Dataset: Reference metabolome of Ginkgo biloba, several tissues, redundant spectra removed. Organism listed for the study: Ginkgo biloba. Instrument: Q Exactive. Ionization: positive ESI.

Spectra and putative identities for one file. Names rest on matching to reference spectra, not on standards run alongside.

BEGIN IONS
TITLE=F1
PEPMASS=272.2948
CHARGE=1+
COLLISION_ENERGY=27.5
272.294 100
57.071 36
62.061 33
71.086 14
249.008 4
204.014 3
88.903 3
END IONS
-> C17H38NO+; most likely C17H37NO as [M+H]+. No structure assigned. Estimated probability 0.97.
Annotated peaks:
  m/z 57.071 C4H9+
  m/z 62.061 C2H8NO+
  m/z 71.086 C5H11+
  m/z 272.294 precursor
Chance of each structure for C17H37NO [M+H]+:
  CCCCCCCCCCCCCC(C)NCCO (in silico): 12%
  2-pentadecoxyethanamine, CCCCCCCCCCCCCCCOCCN: 10%
  other: 78%

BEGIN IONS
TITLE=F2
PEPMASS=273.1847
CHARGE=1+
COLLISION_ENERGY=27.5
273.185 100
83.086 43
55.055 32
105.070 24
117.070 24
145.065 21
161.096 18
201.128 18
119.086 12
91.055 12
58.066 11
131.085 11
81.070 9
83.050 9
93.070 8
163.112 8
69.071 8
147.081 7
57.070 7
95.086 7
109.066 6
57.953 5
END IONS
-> Composition C18H25O2+; not identified further. Estimated probability 0.98.
Annotated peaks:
  m/z 55.055 C4H7+
  m/z 57.070 C4H9+
  m/z 69.071 C5H9+
  m/z 81.070 C6H9+ loss of C12H16O2
  m/z 83.050 C5H7O+ loss of C13H18O
  m/z 83.086 C6H11+ loss of C12H14O2
  m/z 91.055 C7H7+ loss of C11H18O2
  m/z 93.070 C7H9+ loss of C11H16O2
  m/z 95.086 C7H11+ loss of C11H14O2
  m/z 105.070 C8H9+ loss of C10H16O2
  m/z 109.066 C7H9O+ loss of C11H16O
  m/z 117.070 C9H9+ loss of C9H16O2
  m/z 119.086 C9H11+ loss of C9H14O2
  m/z 131.085 C10H11+ loss of C8H14O2
  m/z 145.065 C10H9O+ loss of C8H16O
  m/z 147.081 C10H11O+ loss of C8H14O
  m/z 161.096 C11H13O+ loss of C7H12O
  m/z 163.112 C11H15O+ loss of C7H10O
  m/z 201.128 C14H17O+ loss of C4H8O
  m/z 273.185 precursor

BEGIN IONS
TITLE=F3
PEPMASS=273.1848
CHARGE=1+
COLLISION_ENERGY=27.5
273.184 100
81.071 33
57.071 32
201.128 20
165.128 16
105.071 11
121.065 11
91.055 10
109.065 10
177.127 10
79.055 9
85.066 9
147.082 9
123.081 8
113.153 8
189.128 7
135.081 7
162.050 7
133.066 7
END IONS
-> Composition C18H25O2+; not identified further. Estimated probability 0.98.
Annotated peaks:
  m/z 57.071 C4H9+
  m/z 79.055 C6H7+ loss of C12H18O2
  m/z 81.071 C6H9+ loss of C12H16O2
  m/z 85.066 C5H9O+ loss of C13H16O
  m/z 91.055 C7H7+ loss of C11H18O2
  m/z 105.071 C8H9+ loss of C10H16O2
  m/z 109.065 C7H9O+ loss of C11H16O
  m/z 121.065 C8H9O+ loss of C10H16O
  m/z 123.081 C8H11O+ loss of C10H14O
  m/z 133.066 C9H9O+ loss of C9H16O
  m/z 135.081 C9H11O+ loss of C9H14O
  m/z 165.128 C11H17O+ loss of C7H8O
  m/z 177.127 C12H17O+ loss of C6H8O
  m/z 189.128 C13H17O+ loss of C5H8O
  m/z 201.128 C14H17O+ loss of C4H8O
  m/z 273.184 precursor

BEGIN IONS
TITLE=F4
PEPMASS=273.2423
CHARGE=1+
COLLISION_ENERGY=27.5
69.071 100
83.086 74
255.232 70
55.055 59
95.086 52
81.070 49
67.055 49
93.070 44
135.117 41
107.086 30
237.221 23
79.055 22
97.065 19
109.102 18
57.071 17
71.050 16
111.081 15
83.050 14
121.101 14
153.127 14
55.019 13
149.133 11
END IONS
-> C16H33O3+; most likely C16H32O3 as [M+H]+. No structure assigned. Likely class: Fatty Acyls. Estimated probability 0.96.
Annotated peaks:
  m/z 55.019 C3H3O+
  m/z 55.055 C4H7+
  m/z 57.071 C4H9+
  m/z 67.055 C5H7+
  m/z 69.071 C5H9+
  m/z 71.050 C4H7O+
  m/z 79.055 C6H7+ loss of C10H26O3
  m/z 81.070 C6H9+ loss of C10H24O3
  m/z 83.050 C5H7O+ loss of C11H26O2
  m/z 83.086 C6H11+ loss of C10H22O3
  m/z 93.070 C7H9+ loss of C9H24O3
  m/z 95.086 C7H11+ loss of C9H22O3
  m/z 97.065 C6H9O+ loss of C10H24O2
  m/z 107.086 C8H11+ loss of C8H22O3
  m/z 109.102 C8H13+ loss of C8H20O3
  m/z 111.081 C7H11O+ loss of C9H22O2
  m/z 121.101 C9H13+ loss of C7H20O3
  m/z 135.117 C10H15+ loss of C6H18O3
  m/z 149.133 C11H17+ loss of C5H16O3
  m/z 237.221 C16H29O+ loss of 2 H2O
  m/z 255.232 C16H31O2+ loss of H2O

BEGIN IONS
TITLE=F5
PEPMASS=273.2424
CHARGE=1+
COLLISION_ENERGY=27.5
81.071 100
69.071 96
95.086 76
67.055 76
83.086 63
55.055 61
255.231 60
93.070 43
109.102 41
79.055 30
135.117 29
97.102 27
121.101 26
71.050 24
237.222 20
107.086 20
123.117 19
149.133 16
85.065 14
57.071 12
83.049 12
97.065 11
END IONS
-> C16H33O3+; most likely C16H32O3 as [M+H]+. No structure assigned. Likely class: Fatty Acyls. Estimated probability 0.96.
Annotated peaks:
  m/z 55.055 C4H7+
  m/z 57.071 C4H9+
  m/z 67.055 C5H7+
  m/z 69.071 C5H9+
  m/z 71.050 C4H7O+
  m/z 79.055 C6H7+ loss of C10H26O3
  m/z 81.071 C6H9+ loss of C10H24O3
  m/z 83.049 C5H7O+ loss of C11H26O2
  m/z 83.086 C6H11+ loss of C10H22O3
  m/z 85.065 C5H9O+ loss of C11H24O2
  m/z 93.070 C7H9+ loss of C9H24O3
  m/z 95.086 C7H11+ loss of C9H22O3
  m/z 97.065 C6H9O+ loss of C10H24O2
  m/z 97.102 C7H13+ loss of C9H20O3
  m/z 107.086 C8H11+ loss of C8H22O3
  m/z 109.102 C8H13+ loss of C8H20O3
  m/z 121.101 C9H13+ loss of C7H20O3
  m/z 123.117 C9H15+ loss of C7H18O3
  m/z 135.117 C10H15+ loss of C6H18O3
  m/z 149.133 C11H17+ loss of C5H16O3
  m/z 237.222 C16H29O+ loss of 2 H2O

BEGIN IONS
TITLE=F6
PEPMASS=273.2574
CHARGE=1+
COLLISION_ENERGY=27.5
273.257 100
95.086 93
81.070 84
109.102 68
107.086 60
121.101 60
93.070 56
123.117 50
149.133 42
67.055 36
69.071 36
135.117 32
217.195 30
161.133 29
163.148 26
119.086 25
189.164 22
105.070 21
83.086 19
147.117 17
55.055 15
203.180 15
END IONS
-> Composition C20H33+; not identified further. Estimated probability 1.00.
Annotated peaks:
  m/z 55.055 C4H7+
  m/z 67.055 C5H7+
  m/z 69.071 C5H9+
  m/z 81.070 C6H9+ loss of C14H24
  m/z 83.086 C6H11+ loss of C14H22
  m/z 93.070 C7H9+ loss of C13H24
  m/z 95.086 C7H11+ loss of C13H22
  m/z 105.070 C8H9+ loss of C12H24
  m/z 107.086 C8H11+ loss of C12H22
  m/z 109.102 C8H13+ loss of C12H20
  m/z 119.086 C9H11+ loss of C11H22
  m/z 121.101 C9H13+ loss of C11H20
  m/z 123.117 C9H15+ loss of C11H18
  m/z 135.117 C10H15+ loss of C10H18
  m/z 147.117 C11H15+ loss of C9H18
  m/z 149.133 C11H17+ loss of C9H16
  m/z 161.133 C12H17+ loss of C8H16
  m/z 163.148 C12H19+ loss of C8H14
  m/z 189.164 C14H21+ loss of C6H12
  m/z 203.180 C15H23+ loss of C5H10
  m/z 217.195 C16H25+ loss of C4H8
  m/z 273.257 precursor

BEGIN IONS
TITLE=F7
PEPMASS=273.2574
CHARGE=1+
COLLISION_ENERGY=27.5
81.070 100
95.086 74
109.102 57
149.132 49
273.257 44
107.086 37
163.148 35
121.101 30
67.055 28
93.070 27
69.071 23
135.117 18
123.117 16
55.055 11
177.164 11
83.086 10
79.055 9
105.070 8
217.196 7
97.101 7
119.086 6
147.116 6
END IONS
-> Composition C20H33+; not identified further. Estimated probability 1.00.
Annotated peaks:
  m/z 55.055 C4H7+
  m/z 67.055 C5H7+
  m/z 69.071 C5H9+
  m/z 79.055 C6H7+ loss of C14H26
  m/z 81.070 C6H9+ loss of C14H24
  m/z 83.086 C6H11+ loss of C14H22
  m/z 93.070 C7H9+ loss of C13H24
  m/z 95.086 C7H11+ loss of C13H22
  m/z 97.101 C7H13+ loss of C13H20
  m/z 105.070 C8H9+ loss of C12H24
  m/z 107.086 C8H11+ loss of C12H22
  m/z 109.102 C8H13+ loss of C12H20
  m/z 119.086 C9H11+ loss of C11H22
  m/z 121.101 C9H13+ loss of C11H20
  m/z 123.117 C9H15+ loss of C11H18
  m/z 135.117 C10H15+ loss of C10H18
  m/z 147.116 C11H15+ loss of C9H18
  m/z 149.132 C11H17+ loss of C9H16
  m/z 163.148 C12H19+ loss of C8H14
  m/z 177.164 C13H21+ loss of C7H12
  m/z 217.196 C16H25+ loss of C4H8
  m/z 273.257 precursor

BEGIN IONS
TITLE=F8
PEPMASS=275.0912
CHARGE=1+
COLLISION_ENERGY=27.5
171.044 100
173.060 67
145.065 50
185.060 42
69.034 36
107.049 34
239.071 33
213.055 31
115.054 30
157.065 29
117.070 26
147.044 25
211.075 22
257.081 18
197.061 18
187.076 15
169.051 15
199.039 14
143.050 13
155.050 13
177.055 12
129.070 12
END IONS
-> Composition C15H15O5+; not identified further. Estimated probability 0.99.
Annotated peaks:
  m/z 69.034 C4H5O+
  m/z 107.049 C7H7O+ loss of C8H8O4
  m/z 115.054 C9H7+ loss of C6H8O5
  m/z 117.070 C9H9+ loss of C6H6O5
  m/z 129.070 C10H9+ loss of C5H6O5
  m/z 143.050 C10H7O+ loss of C5H8O4
  m/z 145.065 C10H9O+ loss of C5H6O4
  m/z 147.044 C9H7O2+ loss of C6H8O3
  m/z 155.050 C11H7O+ loss of C4H8O4
  m/z 157.065 C11H9O+ loss of C4H6O4
  m/z 169.051 C8H9O4+ loss of C7H6O
  m/z 171.044 C11H7O2+ loss of C4H8O3
  m/z 173.060 C11H9O2+ loss of C4H6O3
  m/z 177.055 C10H9O3+ loss of C5H6O2
  m/z 185.060 C12H9O2+ loss of C3H6O3
  m/z 187.076 C12H11O2+ loss of C3H4O3
  m/z 199.039 C12H7O3+ loss of C3H8O2
  m/z 211.075 C14H11O2+ loss of CH2O2 + H2O
  m/z 213.055 C13H9O3+ loss of C2H6O2
  m/z 239.071 C15H11O3+ loss of 2 H2O
  m/z 257.081 C15H13O4+ loss of H2O

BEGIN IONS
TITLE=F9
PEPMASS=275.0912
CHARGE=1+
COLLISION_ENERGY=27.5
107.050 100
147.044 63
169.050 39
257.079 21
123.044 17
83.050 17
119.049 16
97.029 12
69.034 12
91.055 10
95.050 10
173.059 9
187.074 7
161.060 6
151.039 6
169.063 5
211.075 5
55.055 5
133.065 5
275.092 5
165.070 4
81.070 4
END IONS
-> Composition C15H15O5+; not identified further. Estimated probability 0.99.
Annotated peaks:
  m/z 55.055 C4H7+
  m/z 69.034 C4H5O+
  m/z 83.050 C5H7O+ loss of C10H8O4
  m/z 91.055 C7H7+ loss of C8H8O5
  m/z 95.050 C6H7O+ loss of C9H8O4
  m/z 97.029 C5H5O2+ loss of C10H10O3
  m/z 107.050 C7H7O+ loss of C8H8O4
  m/z 119.049 C8H7O+ loss of C7H8O4
  m/z 123.044 C7H7O2+ loss of C8H8O3
  m/z 133.065 C9H9O+ loss of C6H6O4
  m/z 147.044 C9H7O2+ loss of C6H8O3
  m/z 151.039 C8H7O3+ loss of C7H8O2
  m/z 161.060 C10H9O2+ loss of C5H6O3
  m/z 165.070 C13H9+ loss of C2H6O5
  m/z 169.050 C8H9O4+ loss of C7H6O
  m/z 173.059 C11H9O2+ loss of C4H6O3
  m/z 211.075 C14H11O2+ loss of CH2O2 + H2O
  m/z 275.092 precursor

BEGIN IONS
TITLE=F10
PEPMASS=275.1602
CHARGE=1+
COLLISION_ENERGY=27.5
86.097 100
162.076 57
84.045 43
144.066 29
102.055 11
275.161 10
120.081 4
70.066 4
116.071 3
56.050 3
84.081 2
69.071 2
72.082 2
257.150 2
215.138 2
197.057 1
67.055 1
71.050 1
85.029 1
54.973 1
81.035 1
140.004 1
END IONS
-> Level 3: related to the [M+H]+ ion of Leu-Glu, CC(C)CC(N)C(=O)NC(CCC(=O)O)C(=O)O, with +CH2 (+14.0157 Da). 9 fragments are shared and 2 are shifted. So [M+H]+ of C12H22N2O5. Reads as one more CH2 (methylated form or homolog). The link is tentative.
Annotated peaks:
  m/z 69.071 C5H9+
  m/z 70.066 C4H8N+
  m/z 72.082 C4H10N+
  m/z 84.045 C4H6NO+ loss of C8H17NO4
  m/z 84.081 C5H10N+ loss of C7H13NO5
  m/z 85.029 C4H5O2+ loss of C8H18N2O3
  m/z 86.097 C5H12N+ loss of C7H11NO5
  m/z 102.055 C4H8NO2+ loss of C8H15NO3
  m/z 116.071 C5H10NO2+ loss of C7H13NO3
  m/z 144.066 C6H10NO3+ loss of C6H13NO2
  m/z 162.076 C6H12NO4+ loss of C6H11NO
  m/z 257.150 C12H21N2O4+ loss of H2O
  m/z 275.161 precursor

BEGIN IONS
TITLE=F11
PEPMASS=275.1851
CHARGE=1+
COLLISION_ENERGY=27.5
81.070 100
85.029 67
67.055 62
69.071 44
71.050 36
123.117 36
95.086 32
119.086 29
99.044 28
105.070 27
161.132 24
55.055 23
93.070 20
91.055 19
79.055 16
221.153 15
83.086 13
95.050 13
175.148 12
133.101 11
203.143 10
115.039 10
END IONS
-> C14H27O5+; most likely C14H26O5 as [M+H]+. No structure assigned. Estimated probability 0.92.
Annotated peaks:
  m/z 55.055 C4H7+
  m/z 67.055 C5H7+
  m/z 69.071 C5H9+
  m/z 71.050 C4H7O+
  m/z 79.055 C6H7+ loss of C8H20O5
  m/z 81.070 C6H9+ loss of C8H18O5
  m/z 83.086 C6H11+ loss of C8H16O5
  m/z 85.029 C4H5O2+ loss of C10H22O3
  m/z 91.055 C7H7+ loss of C7H20O5
  m/z 93.070 C7H9+ loss of C7H18O5
  m/z 95.050 C6H7O+ loss of C8H20O4
  m/z 95.086 C7H11+ loss of C7H16O5
  m/z 99.044 C5H7O2+ loss of C9H20O3
  m/z 105.070 C8H9+ loss of C6H18O5
  m/z 115.039 C5H7O3+ loss of C9H20O2
  m/z 119.086 C9H11+ loss of C5H16O5
  m/z 123.117 C9H15+ loss of C5H12O5
  m/z 133.101 C10H13+ loss of C4H14O5
  m/z 161.132 C12H17+ loss of C2H10O5
  m/z 175.148 C13H19+ loss of CH8O5
  m/z 203.143 C14H19O+ loss of H8O4
  m/z 221.153 C14H21O2+ loss of 3 H2O

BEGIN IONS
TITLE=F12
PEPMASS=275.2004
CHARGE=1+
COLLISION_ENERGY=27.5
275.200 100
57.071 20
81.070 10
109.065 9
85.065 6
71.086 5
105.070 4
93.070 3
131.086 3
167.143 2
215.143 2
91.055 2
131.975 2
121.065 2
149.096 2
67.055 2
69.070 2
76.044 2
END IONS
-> Composition C18H27O2+; not identified further. Estimated probability 0.99.
Annotated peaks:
  m/z 57.071 C4H9+
  m/z 67.055 C5H7+
  m/z 69.070 C5H9+
  m/z 71.086 C5H11+
  m/z 81.070 C6H9+ loss of C12H18O2
  m/z 85.065 C5H9O+ loss of C13H18O
  m/z 91.055 C7H7+ loss of C11H20O2
  m/z 93.070 C7H9+ loss of C11H18O2
  m/z 105.070 C8H9+ loss of C10H18O2
  m/z 109.065 C7H9O+ loss of C11H18O
  m/z 121.065 C8H9O+ loss of C10H18O
  m/z 131.086 C10H11+ loss of C8H16O2
  m/z 149.096 C10H13O+ loss of C8H14O
  m/z 167.143 C11H19O+ loss of C7H8O
  m/z 215.143 C15H19O+ loss of C3H8O
  m/z 275.200 precursor

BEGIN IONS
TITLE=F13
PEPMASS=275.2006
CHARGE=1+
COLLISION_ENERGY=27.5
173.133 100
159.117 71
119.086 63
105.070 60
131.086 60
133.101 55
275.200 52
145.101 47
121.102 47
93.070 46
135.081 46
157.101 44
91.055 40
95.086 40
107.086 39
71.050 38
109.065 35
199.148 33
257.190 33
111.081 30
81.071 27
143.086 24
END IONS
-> Composition C18H27O2+; not identified further. Estimated probability 1.00.
Annotated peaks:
  m/z 71.050 C4H7O+
  m/z 81.071 C6H9+ loss of C12H18O2
  m/z 91.055 C7H7+ loss of C11H20O2
  m/z 93.070 C7H9+ loss of C11H18O2
  m/z 95.086 C7H11+ loss of C11H16O2
  m/z 105.070 C8H9+ loss of C10H18O2
  m/z 107.086 C8H11+ loss of C10H16O2
  m/z 109.065 C7H9O+ loss of C11H18O
  m/z 111.081 C7H11O+ loss of C11H16O
  m/z 119.086 C9H11+ loss of C9H16O2
  m/z 121.102 C9H13+ loss of C9H14O2
  m/z 131.086 C10H11+ loss of C8H16O2
  m/z 133.101 C10H13+ loss of C8H14O2
  m/z 135.081 C9H11O+ loss of C9H16O
  m/z 143.086 C11H11+ loss of C7H16O2
  m/z 145.101 C11H13+ loss of C7H14O2
  m/z 157.101 C12H13+ loss of C6H14O2
  m/z 159.117 C12H15+ loss of C6H12O2
  m/z 173.133 C13H17+ loss of C5H10O2
  m/z 199.148 C15H19+ loss of C3H8O2
  m/z 257.190 C18H25O+ loss of H2O
  m/z 275.200 precursor

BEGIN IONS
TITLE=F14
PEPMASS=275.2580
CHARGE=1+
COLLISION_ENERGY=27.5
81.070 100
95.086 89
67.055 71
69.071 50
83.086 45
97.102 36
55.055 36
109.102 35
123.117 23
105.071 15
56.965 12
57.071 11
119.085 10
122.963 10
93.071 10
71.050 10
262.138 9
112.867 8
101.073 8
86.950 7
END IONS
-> C16H35O3+; most likely C16H34O3 as [M+H]+. No structure assigned. Estimated probability 0.92.
Annotated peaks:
  m/z 55.055 C4H7+
  m/z 57.071 C4H9+
  m/z 67.055 C5H7+
  m/z 69.071 C5H9+
  m/z 71.050 C4H7O+
  m/z 81.070 C6H9+ loss of C10H26O3
  m/z 83.086 C6H11+ loss of C10H24O3
  m/z 93.071 C7H9+ loss of C9H26O3
  m/z 95.086 C7H11+ loss of C9H24O3
  m/z 97.102 C7H13+ loss of C9H22O3
  m/z 109.102 C8H13+ loss of C8H22O3
  m/z 123.117 C9H15+ loss of C7H20O3

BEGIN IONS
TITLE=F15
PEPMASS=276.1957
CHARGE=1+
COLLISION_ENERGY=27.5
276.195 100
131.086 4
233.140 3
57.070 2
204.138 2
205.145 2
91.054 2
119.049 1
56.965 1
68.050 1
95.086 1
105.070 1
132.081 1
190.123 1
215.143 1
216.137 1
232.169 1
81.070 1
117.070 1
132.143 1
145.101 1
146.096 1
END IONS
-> Composition C17H26NO2+; not identified further. Estimated probability 0.98.
Annotated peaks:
  m/z 57.070 C4H9+
  m/z 68.050 C4H6N+
  m/z 81.070 C6H9+ loss of C11H17NO2
  m/z 91.054 C7H7+ loss of C10H19NO2
  m/z 95.086 C7H11+ loss of C10H15NO2
  m/z 105.070 C8H9+ loss of C9H17NO2
  m/z 117.070 C9H9+ loss of C8H17NO2
  m/z 119.049 C8H7O+ loss of C9H19NO
  m/z 131.086 C10H11+ loss of C7H15NO2
  m/z 132.081 C9H10N+ loss of C8H16O2
  m/z 145.101 C11H13+ loss of C6H13NO2
  m/z 146.096 C10H12N+ loss of C7H14O2
  m/z 190.123 C12H16NO+ loss of C5H10O
  m/z 204.138 C13H18NO+ loss of C4H8O
  m/z 205.145 C13H19NO+•
  m/z 215.143 C15H19O+ loss of C2H7NO
  m/z 276.195 precursor

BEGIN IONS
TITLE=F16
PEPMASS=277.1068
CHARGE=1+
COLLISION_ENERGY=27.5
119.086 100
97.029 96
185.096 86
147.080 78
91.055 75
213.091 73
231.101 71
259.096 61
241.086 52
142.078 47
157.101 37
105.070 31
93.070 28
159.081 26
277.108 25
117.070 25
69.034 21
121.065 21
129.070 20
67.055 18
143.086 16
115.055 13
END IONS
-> Composition C15H17O5+; not identified further. Estimated probability 1.00.
Annotated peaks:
  m/z 67.055 C5H7+
  m/z 69.034 C4H5O+
  m/z 91.055 C7H7+ loss of C8H10O5
  m/z 93.070 C7H9+ loss of C8H8O5
  m/z 97.029 C5H5O2+ loss of C10H12O3
  m/z 105.070 C8H9+ loss of C7H8O5
  m/z 115.055 C9H7+ loss of C6H10O5
  m/z 117.070 C9H9+ loss of C6H8O5
  m/z 119.086 C9H11+ loss of C6H6O5
  m/z 121.065 C8H9O+ loss of C7H8O4
  m/z 129.070 C10H9+ loss of C5H8O5
  m/z 142.078 C11H10+•
  m/z 143.086 C11H11+ loss of C4H6O5
  m/z 147.080 C10H11O+ loss of C5H6O4
  m/z 157.101 C12H13+ loss of C3H4O5
  m/z 159.081 C11H11O+ loss of C4H6O4
  m/z 185.096 C13H13O+ loss of C2H4O4
  m/z 213.091 C14H13O2+ loss of CH2O2 + H2O
  m/z 231.101 C14H15O3+ loss of CH2O2
  m/z 241.086 C15H13O3+ loss of 2 H2O
  m/z 259.096 C15H15O4+ loss of H2O
  m/z 277.108 precursor

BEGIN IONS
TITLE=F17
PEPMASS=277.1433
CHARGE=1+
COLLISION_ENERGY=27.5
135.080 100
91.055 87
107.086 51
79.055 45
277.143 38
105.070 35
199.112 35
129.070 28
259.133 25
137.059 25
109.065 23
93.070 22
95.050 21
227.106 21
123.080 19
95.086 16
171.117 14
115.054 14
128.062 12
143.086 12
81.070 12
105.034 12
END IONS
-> Composition C16H21O4+; not identified further. Estimated probability 0.99.
Annotated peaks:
  m/z 79.055 C6H7+ loss of C10H14O4
  m/z 81.070 C6H9+ loss of C10H12O4
  m/z 91.055 C7H7+ loss of C9H14O4
  m/z 93.070 C7H9+ loss of C9H12O4
  m/z 95.050 C6H7O+ loss of C10H14O3
  m/z 95.086 C7H11+ loss of C9H10O4
  m/z 105.034 C7H5O+ loss of C9H16O3
  m/z 105.070 C8H9+ loss of C8H12O4
  m/z 107.086 C8H11+ loss of C8H10O4
  m/z 109.065 C7H9O+ loss of C9H12O3
  m/z 115.054 C9H7+ loss of C7H14O4
  m/z 123.080 C8H11O+ loss of C8H10O3
  m/z 128.062 C10H8+•
  m/z 129.070 C10H9+ loss of C6H12O4
  m/z 135.080 C9H11O+ loss of C7H10O3
  m/z 137.059 C8H9O2+ loss of C8H12O2
  m/z 143.086 C11H11+ loss of C5H10O4
  m/z 171.117 C13H15+ loss of C3H6O4
  m/z 199.112 C14H15O+ loss of C2H6O3
  m/z 227.106 C15H15O2+ loss of CH6O2
  m/z 259.133 C16H19O3+ loss of H2O
  m/z 277.143 precursor

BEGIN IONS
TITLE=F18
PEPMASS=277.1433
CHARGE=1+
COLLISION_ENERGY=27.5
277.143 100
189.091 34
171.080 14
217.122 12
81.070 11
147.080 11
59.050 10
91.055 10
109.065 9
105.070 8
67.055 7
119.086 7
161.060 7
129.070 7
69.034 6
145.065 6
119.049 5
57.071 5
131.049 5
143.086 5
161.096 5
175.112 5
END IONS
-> Composition C16H21O4+; not identified further. Estimated probability 0.98.
Annotated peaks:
  m/z 57.071 C4H9+
  m/z 59.050 C3H7O+
  m/z 67.055 C5H7+
  m/z 69.034 C4H5O+
  m/z 81.070 C6H9+ loss of C10H12O4
  m/z 91.055 C7H7+ loss of C9H14O4
  m/z 105.070 C8H9+ loss of C8H12O4
  m/z 109.065 C7H9O+ loss of C9H12O3
  m/z 119.049 C8H7O+ loss of C8H14O3
  m/z 119.086 C9H11+ loss of C7H10O4
  m/z 129.070 C10H9+ loss of C6H12O4
  m/z 131.049 C9H7O+ loss of C7H14O3
  m/z 143.086 C11H11+ loss of C5H10O4
  m/z 145.065 C10H9O+ loss of C6H12O3
  m/z 147.080 C10H11O+ loss of C6H10O3
  m/z 161.060 C10H9O2+ loss of C6H12O2
  m/z 161.096 C11H13O+ loss of C5H8O3
  m/z 171.080 C12H11O+ loss of C4H10O3
  m/z 175.112 C12H15O+ loss of C4H6O3
  m/z 189.091 C12H13O2+ loss of C4H8O2
  m/z 217.122 C14H17O2+ loss of C2H4O2
  m/z 277.143 precursor

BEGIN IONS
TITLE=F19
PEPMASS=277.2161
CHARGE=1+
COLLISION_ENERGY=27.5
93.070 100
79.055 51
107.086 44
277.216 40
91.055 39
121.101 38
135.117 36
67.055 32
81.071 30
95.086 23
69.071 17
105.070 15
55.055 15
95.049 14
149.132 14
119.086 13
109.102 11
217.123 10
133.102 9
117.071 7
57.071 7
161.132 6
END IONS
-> Composition C18H29O2+; not identified further. Likely class: Fatty Acyls. Estimated probability 1.00.
Annotated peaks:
  m/z 55.055 C4H7+
  m/z 57.071 C4H9+
  m/z 67.055 C5H7+
  m/z 69.071 C5H9+
  m/z 79.055 C6H7+ loss of C12H22O2
  m/z 81.071 C6H9+ loss of C12H20O2
  m/z 91.055 C7H7+ loss of C11H22O2
  m/z 93.070 C7H9+ loss of C11H20O2
  m/z 95.049 C6H7O+ loss of C12H22O
  m/z 95.086 C7H11+ loss of C11H18O2
  m/z 105.070 C8H9+ loss of C10H20O2
  m/z 107.086 C8H11+ loss of C10H18O2
  m/z 109.102 C8H13+ loss of C10H16O2
  m/z 117.071 C9H9+ loss of C9H20O2
  m/z 119.086 C9H11+ loss of C9H18O2
  m/z 121.101 C9H13+ loss of C9H16O2
  m/z 133.102 C10H13+ loss of C8H16O2
  m/z 135.117 C10H15+ loss of C8H14O2
  m/z 149.132 C11H17+ loss of C7H12O2
  m/z 161.132 C12H17+ loss of C6H12O2
  m/z 277.216 precursor

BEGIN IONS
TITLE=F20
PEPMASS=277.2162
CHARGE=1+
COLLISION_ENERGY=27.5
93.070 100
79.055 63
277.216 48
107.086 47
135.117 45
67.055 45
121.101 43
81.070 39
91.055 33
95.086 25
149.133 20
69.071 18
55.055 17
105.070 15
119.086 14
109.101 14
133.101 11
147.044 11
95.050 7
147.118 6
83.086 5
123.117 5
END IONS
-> Composition C18H29O2+; not identified further. Likely class: Fatty Acyls. Estimated probability 1.00.
Annotated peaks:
  m/z 55.055 C4H7+
  m/z 67.055 C5H7+
  m/z 69.071 C5H9+
  m/z 79.055 C6H7+ loss of C12H22O2
  m/z 81.070 C6H9+ loss of C12H20O2
  m/z 83.086 C6H11+ loss of C12H18O2
  m/z 91.055 C7H7+ loss of C11H22O2
  m/z 93.070 C7H9+ loss of C11H20O2
  m/z 95.050 C6H7O+ loss of C12H22O
  m/z 95.086 C7H11+ loss of C11H18O2
  m/z 105.070 C8H9+ loss of C10H20O2
  m/z 107.086 C8H11+ loss of C10H18O2
  m/z 109.101 C8H13+ loss of C10H16O2
  m/z 119.086 C9H11+ loss of C9H18O2
  m/z 121.101 C9H13+ loss of C9H16O2
  m/z 123.117 C9H15+ loss of C9H14O2
  m/z 133.101 C10H13+ loss of C8H16O2
  m/z 135.117 C10H15+ loss of C8H14O2
  m/z 147.118 C11H15+ loss of C7H14O2
  m/z 149.133 C11H17+ loss of C7H12O2
  m/z 277.216 precursor

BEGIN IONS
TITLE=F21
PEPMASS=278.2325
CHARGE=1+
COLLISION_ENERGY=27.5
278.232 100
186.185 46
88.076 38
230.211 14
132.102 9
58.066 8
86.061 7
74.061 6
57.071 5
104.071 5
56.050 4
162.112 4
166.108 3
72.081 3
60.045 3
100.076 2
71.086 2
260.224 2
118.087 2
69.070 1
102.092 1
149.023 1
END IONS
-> Composition C14H32NO4+; not identified further. Likely class: Organonitrogen compounds. Estimated probability 0.97.
Annotated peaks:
  m/z 56.050 C3H6N+
  m/z 57.071 C4H9+
  m/z 58.066 C3H8N+
  m/z 60.045 C2H6NO+
  m/z 71.086 C5H11+
  m/z 72.081 C4H10N+
  m/z 74.061 C3H8NO+
  m/z 86.061 C4H8NO+ loss of C10H24O3
  m/z 88.076 C4H10NO+ loss of C10H22O3
  m/z 100.076 C5H10NO+ loss of C9H22O3
  m/z 104.071 C4H10NO2+ loss of C10H22O2
  m/z 132.102 C6H14NO2+ loss of C8H18O2
  m/z 162.112 C7H16NO3+ loss of C7H16O
  m/z 166.108 C6H16NO4+ loss of C8H16
  m/z 186.185 C11H24NO+ loss of C3H8O3
  m/z 230.211 C13H28NO2+ loss of CH4O2
  m/z 278.232 precursor

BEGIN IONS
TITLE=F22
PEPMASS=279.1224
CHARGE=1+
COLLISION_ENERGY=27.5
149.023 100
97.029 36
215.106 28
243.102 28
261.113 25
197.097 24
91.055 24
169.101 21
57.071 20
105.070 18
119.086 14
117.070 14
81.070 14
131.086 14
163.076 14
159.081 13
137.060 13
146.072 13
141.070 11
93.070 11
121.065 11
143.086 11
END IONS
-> C15H19O5+; most likely C15H18O5 as [M+H]+. No structure assigned. Estimated probability 0.94.
Annotated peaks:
  m/z 57.071 C4H9+
  m/z 81.070 C6H9+ loss of C9H10O5
  m/z 91.055 C7H7+ loss of C8H12O5
  m/z 93.070 C7H9+ loss of C8H10O5
  m/z 97.029 C5H5O2+ loss of C10H14O3
  m/z 105.070 C8H9+ loss of C7H10O5
  m/z 117.070 C9H9+ loss of C6H10O5
  m/z 119.086 C9H11+ loss of C6H8O5
  m/z 121.065 C8H9O+ loss of C7H10O4
  m/z 131.086 C10H11+ loss of C5H8O5
  m/z 137.060 C8H9O2+ loss of C7H10O3
  m/z 141.070 C11H9+ loss of C4H10O5
  m/z 143.086 C11H11+ loss of C4H8O5
  m/z 146.072 C10H10O+•
  m/z 149.023 C8H5O3+ loss of C7H14O2
  m/z 159.081 C11H11O+ loss of C4H8O4
  m/z 163.076 C10H11O2+ loss of C5H8O3
  m/z 169.101 C13H13+ loss of C2H6O5
  m/z 197.097 C14H13O+ loss of CH6O4
  m/z 215.106 C14H15O2+ loss of CH2O2 + H2O
  m/z 243.102 C15H15O3+ loss of 2 H2O
  m/z 261.113 C15H17O4+ loss of H2O

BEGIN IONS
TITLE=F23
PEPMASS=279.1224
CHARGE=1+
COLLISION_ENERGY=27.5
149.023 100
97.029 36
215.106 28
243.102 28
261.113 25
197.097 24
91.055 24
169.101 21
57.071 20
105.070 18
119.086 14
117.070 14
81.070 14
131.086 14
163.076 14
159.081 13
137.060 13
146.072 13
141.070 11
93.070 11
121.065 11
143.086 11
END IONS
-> C15H19O5+; most likely C15H18O5 as [M+H]+. No structure assigned. Estimated probability 0.94.
Annotated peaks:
  m/z 57.071 C4H9+
  m/z 81.070 C6H9+ loss of C9H10O5
  m/z 91.055 C7H7+ loss of C8H12O5
  m/z 93.070 C7H9+ loss of C8H10O5
  m/z 97.029 C5H5O2+ loss of C10H14O3
  m/z 105.070 C8H9+ loss of C7H10O5
  m/z 117.070 C9H9+ loss of C6H10O5
  m/z 119.086 C9H11+ loss of C6H8O5
  m/z 121.065 C8H9O+ loss of C7H10O4
  m/z 131.086 C10H11+ loss of C5H8O5
  m/z 137.060 C8H9O2+ loss of C7H10O3
  m/z 141.070 C11H9+ loss of C4H10O5
  m/z 143.086 C11H11+ loss of C4H8O5
  m/z 146.072 C10H10O+•
  m/z 149.023 C8H5O3+ loss of C7H14O2
  m/z 159.081 C11H11O+ loss of C4H8O4
  m/z 163.076 C10H11O2+ loss of C5H8O3
  m/z 169.101 C13H13+ loss of C2H6O5
  m/z 197.097 C14H13O+ loss of CH6O4
  m/z 215.106 C14H15O2+ loss of CH2O2 + H2O
  m/z 243.102 C15H15O3+ loss of 2 H2O
  m/z 261.113 C15H17O4+ loss of H2O

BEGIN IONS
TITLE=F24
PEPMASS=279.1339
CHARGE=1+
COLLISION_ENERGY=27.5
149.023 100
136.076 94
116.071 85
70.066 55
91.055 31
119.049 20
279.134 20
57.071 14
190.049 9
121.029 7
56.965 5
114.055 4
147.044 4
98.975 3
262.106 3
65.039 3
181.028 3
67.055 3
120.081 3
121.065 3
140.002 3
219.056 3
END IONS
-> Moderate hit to tyrosyl-proline, NC(Cc1ccc(O)cc1)C(=O)N1CCCC1C(=O)O; C14H18N2O4 as [M+H]+. The formula is firmer than the structure. Belongs to Organic acids and derivatives > Carboxylic acids and derivatives.
Annotated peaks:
  m/z 70.066 C4H8N+
  m/z 91.055 C7H7+ loss of C7H12N2O4
  m/z 114.055 C5H8NO2+ loss of C9H11NO2
  m/z 116.071 C5H10NO2+ loss of C9H9NO2
  m/z 119.049 C8H7O+ loss of C6H12N2O3
  m/z 136.076 C8H10NO+ loss of C6H9NO3
  m/z 147.044 C9H7O2+ loss of C5H12N2O2
  m/z 149.023 C8H5O3+ loss of C6H14N2O
  m/z 279.134 precursor

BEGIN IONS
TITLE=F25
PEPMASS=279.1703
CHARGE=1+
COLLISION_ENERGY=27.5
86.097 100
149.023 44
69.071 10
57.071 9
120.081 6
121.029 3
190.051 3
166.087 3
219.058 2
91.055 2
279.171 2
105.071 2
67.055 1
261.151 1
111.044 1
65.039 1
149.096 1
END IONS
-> C15H23N2O3+; most likely C15H22N2O3 as [M+H]+. No structure assigned. Likely class: Carboxylic acids and derivatives. Estimated probability 0.99.
Annotated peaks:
  m/z 57.071 C4H9+
  m/z 69.071 C5H9+
  m/z 86.097 C5H12N+ loss of C10H11NO3
  m/z 120.081 C8H10N+ loss of C7H13NO3
  m/z 149.023 C8H5O3+ loss of C7H18N2
  m/z 279.171 precursor
Chance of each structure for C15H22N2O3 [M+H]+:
  H-Ile-Phe, CCC(C)C(N)C(=O)NC(Cc1ccccc1)C(=O)O: 17%
  H-Leu-Phe-OH, CC(C)CC(N)C(=O)NC(Cc1ccccc1)C(=O)O: 6%
  other: 77%
